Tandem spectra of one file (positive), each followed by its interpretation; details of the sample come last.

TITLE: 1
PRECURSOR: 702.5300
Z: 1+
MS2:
131.0699/46 C6H11O3+
133.0857/999 C6H13O3+
175.0961/32
177.1118/329 C8H17O4+
221.1378/59 C10H21O5+
503.3049/102 C22H47O12+
Result: C35H76NO12+; most likely C35H72O12 as [M+NH4]+. No structure assigned. Class: Organooxygen compounds. Observed at 7.4 min.
Ranked candidates for C35H72O12 [M+NH4]+: CCCCCCCCCCCCCOCCOCCOCCOCCOCCOCCOCCOCCOCCOCCOCCO 0.26 | CC(C)CCCCCCCCCCOCCOCCOCCOCCOCCOCCOCCOCCOCCOCCOCCO 0.11 | other 0.63

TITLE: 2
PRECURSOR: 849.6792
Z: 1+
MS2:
146.9815/102 C2H5NaO4P+
666.6139/999
790.6070/322 C45H86NNaO6P+
Result: Lipid SM 43:2;O2 (C48H95N2O6P, [M+Na]+); chains and positions are not fixed. Observed at 23.6 min.

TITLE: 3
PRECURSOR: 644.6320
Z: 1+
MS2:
266.2838/128 C18H36N+
278.2837/999 C19H36N+
296.2941/207 C19H38NO+
Result: Composition C43H82NO2+; not identified further. Class: Sphingolipids. Observed at 24.7 min.

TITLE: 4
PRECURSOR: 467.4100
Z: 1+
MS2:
95.0851/222 C7H11+
97.1007/49 C7H13+
109.1008/192 C8H13+
111.1164/38 C8H15+
123.1165/82 C9H15+
137.1322/36 C10H17+
165.1636/26 C12H21+
183.1740/169 C12H23O+
211.2053/124 C14H27O+
467.4082/999 C29H55O4+ precursor
Result: Composition C29H55O4+; not identified further. Possibly formed in the source. Observed at 25.3 min.

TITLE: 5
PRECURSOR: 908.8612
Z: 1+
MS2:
551.5574/35
579.6038/101 C39H79O2+
607.6265/999
635.6643/151
663.7010/41 C45H91O2+
Result: Composition C57H114NO6+; not identified further. Class: Glycerolipids. Observed at 30.5 min.

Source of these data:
Organism: Homo sapiens
MS platform: LTQ Velos ETD
Material: blood plasma
Method: LC-MS/MS lipidomics, positive mode
Data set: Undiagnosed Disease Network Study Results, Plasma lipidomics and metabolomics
